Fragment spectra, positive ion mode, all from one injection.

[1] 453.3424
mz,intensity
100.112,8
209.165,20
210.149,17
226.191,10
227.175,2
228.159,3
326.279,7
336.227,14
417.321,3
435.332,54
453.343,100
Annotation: Ion formula C24H45N4O4+; adduct and structure open. Class: Lactams. (p = 1.00). Retention time: 13.5 min.

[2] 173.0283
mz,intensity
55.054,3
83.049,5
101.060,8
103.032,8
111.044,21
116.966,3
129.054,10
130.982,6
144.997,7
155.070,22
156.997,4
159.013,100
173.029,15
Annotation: No annotation. Retention time: 13.4 min.

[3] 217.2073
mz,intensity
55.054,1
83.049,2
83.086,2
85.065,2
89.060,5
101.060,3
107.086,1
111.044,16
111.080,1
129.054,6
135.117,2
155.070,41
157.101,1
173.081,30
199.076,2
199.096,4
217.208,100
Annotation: No annotation. Retention time: 13.3 min.

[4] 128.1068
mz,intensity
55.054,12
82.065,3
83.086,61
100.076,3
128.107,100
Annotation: Ion formula C7H14NO+; adduct and structure open. (p = 1.00). Retention time: 13.4 min.

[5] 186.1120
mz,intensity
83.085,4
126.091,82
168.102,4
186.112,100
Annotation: Ion formula C9H16NO3+; adduct and structure open. (p = 0.99). Retention time: 13.2 min.

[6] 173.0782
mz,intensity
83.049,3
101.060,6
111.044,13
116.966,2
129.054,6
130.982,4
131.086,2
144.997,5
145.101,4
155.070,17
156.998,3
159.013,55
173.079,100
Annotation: Not annotated. Retention time: 13.8 min.

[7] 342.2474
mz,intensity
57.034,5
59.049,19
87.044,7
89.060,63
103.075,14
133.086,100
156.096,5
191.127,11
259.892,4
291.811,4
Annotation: Ion C15H36NO7+, likely [M+NH4]+ of C15H32O7; structure open. Class: Organooxygen compounds. (p = 0.90). Retention time: 13.6 min.
Chance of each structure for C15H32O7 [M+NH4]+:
- 6% CC(CO)OCC(C)OCC(C)OCCOCCOCCO (in silico)
- 6% CC(O)COC(C)COC(C)COCCOCCOCCO (in silico)
- 6% CCOCCOCCOCCOCCOCCOCCOC
- 82% not listed

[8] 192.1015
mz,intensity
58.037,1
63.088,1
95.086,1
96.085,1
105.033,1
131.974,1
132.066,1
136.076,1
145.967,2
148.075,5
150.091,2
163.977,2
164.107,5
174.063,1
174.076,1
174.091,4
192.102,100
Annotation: Ion formula C11H14NO2+; adduct and structure open. (p = 0.98). Retention time: 13.5 min.

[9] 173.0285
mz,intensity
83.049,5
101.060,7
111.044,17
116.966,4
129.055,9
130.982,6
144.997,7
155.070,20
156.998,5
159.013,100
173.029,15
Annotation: No confident match or formula. Retention time: 13.0 min.

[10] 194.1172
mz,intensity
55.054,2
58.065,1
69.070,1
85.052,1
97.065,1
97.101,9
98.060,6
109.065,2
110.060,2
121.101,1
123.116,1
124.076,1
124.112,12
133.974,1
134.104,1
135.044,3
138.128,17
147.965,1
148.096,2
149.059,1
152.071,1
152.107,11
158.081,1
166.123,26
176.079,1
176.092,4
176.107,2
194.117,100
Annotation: Ion formula C11H16NO2+; adduct and structure open. (p = 0.92). Retention time: 13.3 min.

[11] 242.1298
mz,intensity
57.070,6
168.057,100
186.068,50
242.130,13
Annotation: [M+H]+ of C13H20ClNO: threo-Dihydrobupropion, CC(NC(C)(C)C)C(O)c1cccc(Cl)c1. Class: Benzene and substituted derivatives. (p = 0.97). Retention time: 13.8 min.
Chance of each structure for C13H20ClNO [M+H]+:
- 97% threo-Dihydrobupropion, CC(NC(C)(C)C)C(O)c1cccc(Cl)c1
- 3% not listed

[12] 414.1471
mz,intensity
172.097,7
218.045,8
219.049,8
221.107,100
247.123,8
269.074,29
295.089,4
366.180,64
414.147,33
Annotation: Ion C21H24N3O4S+, likely [M+H]+ of C21H23N3O4S; structure open. Class: Benzothiazepines. (p = 0.98). Retention time: 13.5 min.
Chance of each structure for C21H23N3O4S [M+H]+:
- 20% O=C(O)COCCN1CCN(C2=Nc3ccccc3S(=O)c3ccccc32)CC1 (in silico)
- 80% not listed

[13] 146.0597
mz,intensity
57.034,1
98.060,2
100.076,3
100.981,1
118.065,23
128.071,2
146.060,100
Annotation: Ion formula C9H8NO+; adduct and structure open. (p = 0.99). Retention time: 13.6 min.

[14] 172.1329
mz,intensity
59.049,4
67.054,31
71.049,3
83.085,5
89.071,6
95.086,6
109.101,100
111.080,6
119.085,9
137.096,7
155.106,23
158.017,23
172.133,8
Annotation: Ion formula C9H18NO2+; adduct and structure open. (p = 1.00). Retention time: 12.9 min.

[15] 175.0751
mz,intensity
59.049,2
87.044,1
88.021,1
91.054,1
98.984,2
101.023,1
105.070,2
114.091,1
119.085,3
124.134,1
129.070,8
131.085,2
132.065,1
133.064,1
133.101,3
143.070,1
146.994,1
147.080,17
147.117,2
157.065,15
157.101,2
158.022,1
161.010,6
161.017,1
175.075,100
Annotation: Ion formula C11H11O2+; adduct and structure open. (p = 1.00). Retention time: 13.3 min.

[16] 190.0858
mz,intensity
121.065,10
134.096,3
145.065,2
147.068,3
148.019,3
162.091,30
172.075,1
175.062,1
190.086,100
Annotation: Ion formula C11H12NO2+; adduct and structure open. (p = 1.00). Retention time: 13.6 min.

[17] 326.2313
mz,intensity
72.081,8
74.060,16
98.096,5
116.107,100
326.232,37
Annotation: Neutral formula C18H31NO4 ([M+H]+); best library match Bisoprolol, SMILES CC(C)NCC(O)COc1ccc(COCCOC(C)C)cc1. No standard was run, so an isomer is possible. Compound class: Benzene and substituted derivatives. Retention time: 13.8 min.

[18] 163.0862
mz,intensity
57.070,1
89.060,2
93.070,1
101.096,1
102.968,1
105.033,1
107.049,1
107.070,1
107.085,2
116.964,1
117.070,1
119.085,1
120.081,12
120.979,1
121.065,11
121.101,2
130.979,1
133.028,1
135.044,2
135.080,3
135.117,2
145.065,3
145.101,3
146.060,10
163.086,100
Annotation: Ion C9H11N2O+, likely [M+H]+ of C9H10N2O; structure open. (p = 0.74). Retention time: 13.7 min.
Chance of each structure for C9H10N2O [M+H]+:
- 34% Aminorex, NC1=NCC(c2ccccc2)O1
- 21% 1,2,4,5-tetrahydro-2,4-benzodiazepin-3-one, O=C1NCc2ccccc2CN1
- 45% not listed

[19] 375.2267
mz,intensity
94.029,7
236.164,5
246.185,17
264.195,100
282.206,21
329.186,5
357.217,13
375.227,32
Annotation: Best formula C21H30N2O4 as [M+H]+; not identified further. Retention time: 13.5 min.

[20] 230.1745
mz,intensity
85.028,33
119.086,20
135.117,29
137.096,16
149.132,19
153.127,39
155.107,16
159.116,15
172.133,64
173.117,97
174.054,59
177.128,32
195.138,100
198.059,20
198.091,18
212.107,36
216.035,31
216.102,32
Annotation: Ion formula C12H24NO3+; adduct and structure open. (p = 0.97). Retention time: 13.2 min.
Chance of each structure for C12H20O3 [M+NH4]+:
- 30% Dihydrojasmonic Acid, CCCCCC1C(=O)CCC1CC(=O)O
- 70% not listed

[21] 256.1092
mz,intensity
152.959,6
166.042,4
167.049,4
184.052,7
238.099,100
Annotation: C13H18ClNO2, seen as [M+H]+. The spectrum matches Radafaxine, CC1NC(C)(C)COC1(O)c1cccc(Cl)c1 (MSI level 2). Ambiguous: hydroxybupropion (CC(NC(C)(C)CO)C(=O)c1cccc(Cl)c1) fits too. Compound class: Oxazinanes. Retention time: 13.3 min.

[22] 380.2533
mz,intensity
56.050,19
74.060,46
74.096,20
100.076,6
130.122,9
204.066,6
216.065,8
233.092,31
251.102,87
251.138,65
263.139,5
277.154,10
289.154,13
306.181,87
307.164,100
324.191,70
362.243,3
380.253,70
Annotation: [M+H]+, C20H33N3O4, CCN(CC)C(=O)Nc1ccc(OCC(O)CNC(C)(C)C)c(C(C)=O)c1, Celiprolol [level 2]. Class: Organic oxygen compounds > Organooxygen compounds. Retention time: 13.1 min.

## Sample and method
MS platform: Q Exactive HF
Preparation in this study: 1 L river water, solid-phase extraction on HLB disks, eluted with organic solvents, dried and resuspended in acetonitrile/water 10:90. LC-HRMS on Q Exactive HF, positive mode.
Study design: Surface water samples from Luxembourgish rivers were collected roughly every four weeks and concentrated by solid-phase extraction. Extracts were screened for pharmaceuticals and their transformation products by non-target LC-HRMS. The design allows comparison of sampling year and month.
Method: LC-HRMS Q Exactive HF, positive mode
Setting: river, Luxembourg monitoring
Material: river surface water
Extract: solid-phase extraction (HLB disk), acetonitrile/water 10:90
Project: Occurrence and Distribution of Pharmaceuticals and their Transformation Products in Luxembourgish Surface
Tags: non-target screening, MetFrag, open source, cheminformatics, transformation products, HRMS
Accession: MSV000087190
